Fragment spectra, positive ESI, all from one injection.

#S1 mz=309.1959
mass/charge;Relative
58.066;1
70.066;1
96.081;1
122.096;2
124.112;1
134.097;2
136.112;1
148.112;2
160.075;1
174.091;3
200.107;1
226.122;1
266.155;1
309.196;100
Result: Composition C20H25N2O+; not identified further.
Annotated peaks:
- 58.066: C3H8N+
- 70.066: C4H8N+
- 96.081: C6H10N+
- 122.096: C8H12N+
- 124.112: C8H14N+
- 134.097: C9H12N+
- 136.112: C9H14N+
- 148.112: C10H14N+
- 160.075: C10H10NO+
- 174.091: C11H12NO+
- 200.107: C13H14NO+
- 226.122: C15H16NO+
- 266.155: C18H20NO+
- 309.196: C20H25N2O+ precursor

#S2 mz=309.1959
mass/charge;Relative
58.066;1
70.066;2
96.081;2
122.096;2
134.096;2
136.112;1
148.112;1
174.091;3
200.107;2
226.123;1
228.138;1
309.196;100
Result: Composition C20H25N2O+; not identified further.
Annotated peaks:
- 58.066: C3H8N+
- 70.066: C4H8N+
- 96.081: C6H10N+
- 122.096: C8H12N+
- 134.096: C9H12N+
- 136.112: C9H14N+
- 148.112: C10H14N+
- 174.091: C11H12NO+
- 200.107: C13H14NO+
- 226.123: C15H16NO+
- 228.138: C15H18NO+
- 309.196: C20H25N2O+ precursor

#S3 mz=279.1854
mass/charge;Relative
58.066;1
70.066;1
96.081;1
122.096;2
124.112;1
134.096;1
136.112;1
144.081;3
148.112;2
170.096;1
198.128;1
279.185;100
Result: Composition C19H23N2+; not identified further.
Annotated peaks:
- 58.066: C3H8N+
- 70.066: C4H8N+
- 96.081: C6H10N+
- 122.096: C8H12N+
- 124.112: C8H14N+
- 134.096: C9H12N+
- 136.112: C9H14N+
- 144.081: C10H10N+
- 148.112: C10H14N+
- 170.096: C12H12N+
- 198.128: C14H16N+
- 279.185: C19H23N2+ precursor

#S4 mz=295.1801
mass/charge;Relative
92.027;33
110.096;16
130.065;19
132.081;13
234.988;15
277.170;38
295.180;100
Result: Likely formula C19H22N2O ([M+H]+, ion C19H23N2O+). Likely class: Quinolines and derivatives.
Annotated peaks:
- 110.096: C7H12N+
- 130.065: C9H8N+
- 132.081: C9H10N+
- 277.170: C19H21N2+
- 295.180: C19H23N2O+ precursor
Possible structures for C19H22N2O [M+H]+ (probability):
- 0.30 cinchonine, C=CC1CN2CCC1CC2C(O)c1ccnc2ccccc12
- 0.06 3-(2-ethenylpiperidin-4-yl)-1-quinolin-4-ylpropan-1-one, C=CC1CC(CCC(=O)c2ccnc3ccccc23)CCN1
- 0.64 other

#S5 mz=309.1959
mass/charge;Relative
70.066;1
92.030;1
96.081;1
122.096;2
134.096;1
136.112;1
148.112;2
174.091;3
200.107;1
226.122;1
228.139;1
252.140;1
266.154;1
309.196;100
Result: Composition C20H25N2O+; not identified further.
Annotated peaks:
- 70.066: C4H8N+
- 96.081: C6H10N+
- 122.096: C8H12N+
- 134.096: C9H12N+
- 136.112: C9H14N+
- 148.112: C10H14N+
- 174.091: C11H12NO+
- 200.107: C13H14NO+
- 226.122: C15H16NO+
- 228.139: C15H18NO+
- 266.154: C18H20NO+
- 309.196: C20H25N2O+ precursor

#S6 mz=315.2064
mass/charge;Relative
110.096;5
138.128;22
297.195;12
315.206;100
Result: Likely formula C19H26N2O2 ([M+H]+, ion C19H27N2O2+). Likely class: Indoles and derivatives.
Annotated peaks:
- 110.096: C7H12N+
- 138.128: C9H16N+
- 315.206: C19H27N2O2+ precursor
Possible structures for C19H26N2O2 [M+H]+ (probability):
- 0.24 CCC1CN2CCC1CC2C12Nc3ccccc3C1(O)CCO2
- 0.05 Dihydroquinamine, CC1CC2CCC1CC2(N)C12Nc3ccccc3C1(O)CCO2
- 0.71 other

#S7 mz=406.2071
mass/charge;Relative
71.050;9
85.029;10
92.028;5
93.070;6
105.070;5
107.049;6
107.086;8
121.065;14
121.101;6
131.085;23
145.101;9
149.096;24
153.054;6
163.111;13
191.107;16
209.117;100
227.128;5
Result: Composition C18H32NO9+; not identified further. Likely class: Fatty Acyls.
Annotated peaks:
- 71.050: C4H7O+
- 85.029: C4H5O2+
- 93.070: C7H9+
- 105.070: C8H9+
- 107.049: C7H7O+
- 107.086: C8H11+
- 121.065: C8H9O+
- 121.101: C9H13+
- 131.085: C10H11+
- 145.101: C11H13+
- 149.096: C10H13O+
- 153.054: C8H9O3+
- 163.111: C11H15O+
- 191.107: C12H15O2+
- 209.117: C12H17O3+
- 227.128: C12H19O4+

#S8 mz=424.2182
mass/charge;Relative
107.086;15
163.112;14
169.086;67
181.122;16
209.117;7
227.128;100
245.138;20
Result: Likely formula C18H30O10 ([M+NH4]+, ion C18H34NO10+).
Annotated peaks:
- 107.086: C8H11+
- 163.112: C11H15O+
- 169.086: C9H13O3+
- 181.122: C11H17O2+
- 209.117: C12H17O3+
- 227.128: C12H19O4+
- 245.138: C12H21O5+

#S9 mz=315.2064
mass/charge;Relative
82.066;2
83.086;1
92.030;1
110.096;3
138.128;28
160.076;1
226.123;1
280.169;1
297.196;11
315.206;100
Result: Likely formula C19H26N2O2 ([M+H]+, ion C19H27N2O2+). Likely class: Indoles and derivatives.
Annotated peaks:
- 82.066: C5H8N+
- 83.086: C6H11+
- 110.096: C7H12N+
- 138.128: C9H16N+
- 226.123: C15H16NO+
- 280.169: C19H22NO+
- 297.196: C19H25N2O+
- 315.206: C19H27N2O2+ precursor
Possible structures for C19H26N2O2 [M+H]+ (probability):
- 0.24 CCC1CN2CCC1CC2C12Nc3ccccc3C1(O)CCO2
- 0.05 Dihydroquinamine, CC1CC2CCC1CC2(N)C12Nc3ccccc3C1(O)CCO2
- 0.71 other

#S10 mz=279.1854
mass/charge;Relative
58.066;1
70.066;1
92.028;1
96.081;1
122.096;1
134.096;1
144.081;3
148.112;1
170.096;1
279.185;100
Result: Composition C19H23N2+; not identified further.
Annotated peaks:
- 58.066: C3H8N+
- 70.066: C4H8N+
- 96.081: C6H10N+
- 122.096: C8H12N+
- 134.096: C9H12N+
- 144.081: C10H10N+
- 148.112: C10H14N+
- 170.096: C12H12N+
- 279.185: C19H23N2+ precursor

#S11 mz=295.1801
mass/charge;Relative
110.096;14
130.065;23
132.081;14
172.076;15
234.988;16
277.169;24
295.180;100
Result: Likely formula C19H22N2O ([M+H]+, ion C19H23N2O+).
Annotated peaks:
- 110.096: C7H12N+
- 130.065: C9H8N+
- 132.081: C9H10N+
- 172.076: C11H10NO+
- 277.169: C19H21N2+
- 295.180: C19H23N2O+ precursor
Possible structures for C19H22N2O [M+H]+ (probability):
- 0.30 cinchonine, C=CC1CN2CCC1CC2C(O)c1ccnc2ccccc12
- 0.06 3-(2-ethenylpiperidin-4-yl)-1-quinolin-4-ylpropan-1-one, C=CC1CC(CCC(=O)c2ccnc3ccccc23)CCN1
- 0.64 other

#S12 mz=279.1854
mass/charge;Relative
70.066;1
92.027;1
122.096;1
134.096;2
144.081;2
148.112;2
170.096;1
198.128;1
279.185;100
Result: Composition C19H23N2+; not identified further.
Annotated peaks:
- 70.066: C4H8N+
- 122.096: C8H12N+
- 134.096: C9H12N+
- 144.081: C10H10N+
- 148.112: C10H14N+
- 170.096: C12H12N+
- 198.128: C14H16N+
- 279.185: C19H23N2+ precursor

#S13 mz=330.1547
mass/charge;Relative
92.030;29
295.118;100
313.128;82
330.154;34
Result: Composition C15H24NO7+; not identified further.
Annotated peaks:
- 295.118: C15H19O6+
- 313.128: C15H21O7+
- 330.154: C15H24NO7+ precursor
Possible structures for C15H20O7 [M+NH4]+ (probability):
- 0.30 Neomajucin, CC1CCC2(O)C13CC(OC(=O)C3O)C1(O)C(=O)OCC12C
- 0.70 other

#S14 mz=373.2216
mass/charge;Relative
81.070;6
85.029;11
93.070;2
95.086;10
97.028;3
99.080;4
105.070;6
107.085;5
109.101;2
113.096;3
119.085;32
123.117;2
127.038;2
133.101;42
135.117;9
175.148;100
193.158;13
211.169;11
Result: Likely formula C19H32O7 ([M+H]+, ion C19H33O7+).
Annotated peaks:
- 81.070: C6H9+
- 85.029: C4H5O2+
- 95.086: C7H11+
- 105.070: C8H9+
- 107.085: C8H11+
- 119.085: C9H11+
- 133.101: C10H13+
- 135.117: C10H15+
- 175.148: C13H19+
- 193.158: C13H21O+
- 211.169: C13H23O2+

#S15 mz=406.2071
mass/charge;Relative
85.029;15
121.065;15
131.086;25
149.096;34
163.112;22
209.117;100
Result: Composition C18H32NO9+; not identified further. Likely class: Fatty Acyls.
Annotated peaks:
- 85.029: C4H5O2+
- 121.065: C8H9O+
- 131.086: C10H11+
- 149.096: C10H13O+
- 163.112: C11H15O+
- 209.117: C12H17O3+

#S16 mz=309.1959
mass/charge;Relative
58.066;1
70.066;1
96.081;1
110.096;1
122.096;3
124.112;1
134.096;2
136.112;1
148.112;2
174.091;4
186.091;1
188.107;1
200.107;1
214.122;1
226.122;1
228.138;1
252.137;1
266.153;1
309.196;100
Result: Composition C20H25N2O+; not identified further.
Annotated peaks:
- 58.066: C3H8N+
- 70.066: C4H8N+
- 96.081: C6H10N+
- 110.096: C7H12N+
- 122.096: C8H12N+
- 124.112: C8H14N+
- 134.096: C9H12N+
- 136.112: C9H14N+
- 148.112: C10H14N+
- 174.091: C11H12NO+
- 186.091: C12H12NO+
- 188.107: C12H14NO+
- 200.107: C13H14NO+
- 214.122: C14H16NO+
- 226.122: C15H16NO+
- 228.138: C15H18NO+
- 266.153: C18H20NO+
- 309.196: C20H25N2O+ precursor

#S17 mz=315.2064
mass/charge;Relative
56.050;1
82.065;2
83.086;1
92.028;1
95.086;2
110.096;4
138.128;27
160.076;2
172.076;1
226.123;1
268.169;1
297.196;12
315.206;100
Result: Likely formula C19H26N2O2 ([M+H]+, ion C19H27N2O2+). Likely class: Indoles and derivatives.
Annotated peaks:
- 56.050: C3H6N+
- 82.065: C5H8N+
- 83.086: C6H11+
- 95.086: C7H11+
- 110.096: C7H12N+
- 138.128: C9H16N+
- 160.076: C10H10NO+
- 172.076: C11H10NO+
- 226.123: C15H16NO+
- 268.169: C18H22NO+
- 297.196: C19H25N2O+
- 315.206: C19H27N2O2+ precursor
Possible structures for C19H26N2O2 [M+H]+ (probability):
- 0.24 CCC1CN2CCC1CC2C12Nc3ccccc3C1(O)CCO2
- 0.05 Dihydroquinamine, CC1CC2CCC1CC2(N)C12Nc3ccccc3C1(O)CCO2
- 0.71 other

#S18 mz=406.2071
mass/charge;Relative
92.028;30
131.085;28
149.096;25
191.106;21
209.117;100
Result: Likely formula C18H28O9 ([M+NH4]+, ion C18H32NO9+).
Annotated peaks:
- 131.085: C10H11+
- 149.096: C10H13O+
- 191.106: C12H15O2+
- 209.117: C12H17O3+

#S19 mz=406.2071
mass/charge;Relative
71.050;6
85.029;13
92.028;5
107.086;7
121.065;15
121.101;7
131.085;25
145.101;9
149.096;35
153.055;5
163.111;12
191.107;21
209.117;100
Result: Composition C18H32NO9+; not identified further. Likely class: Fatty Acyls.
Annotated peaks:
- 71.050: C4H7O+
- 85.029: C4H5O2+
- 107.086: C8H11+
- 121.065: C8H9O+
- 121.101: C9H13+
- 131.085: C10H11+
- 145.101: C11H13+
- 149.096: C10H13O+
- 153.055: C8H9O3+
- 163.111: C11H15O+
- 191.107: C12H15O2+
- 209.117: C12H17O3+

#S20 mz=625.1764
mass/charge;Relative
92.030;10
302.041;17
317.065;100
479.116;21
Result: Composition C28H33O16+; not identified further. Likely class: Flavonoids.
Annotated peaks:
- 302.041: C15H10O7+•
- 317.065: C16H13O7+

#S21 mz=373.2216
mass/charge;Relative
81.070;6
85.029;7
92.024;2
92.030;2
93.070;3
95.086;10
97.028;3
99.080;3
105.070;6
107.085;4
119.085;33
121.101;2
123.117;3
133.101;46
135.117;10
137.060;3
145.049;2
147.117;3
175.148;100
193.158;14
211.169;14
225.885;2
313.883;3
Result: Likely formula C19H32O7 ([M+H]+, ion C19H33O7+).
Annotated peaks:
- 81.070: C6H9+
- 85.029: C4H5O2+
- 95.086: C7H11+
- 105.070: C8H9+
- 107.085: C8H11+
- 119.085: C9H11+
- 133.101: C10H13+
- 135.117: C10H15+
- 175.148: C13H19+
- 193.158: C13H21O+
- 211.169: C13H23O2+

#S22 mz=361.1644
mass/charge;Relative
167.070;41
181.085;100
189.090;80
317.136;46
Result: Composition C20H25O6+; not identified further.
Annotated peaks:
- 167.070: C9H11O3+
- 181.085: C10H13O3+
- 189.090: C12H13O2+
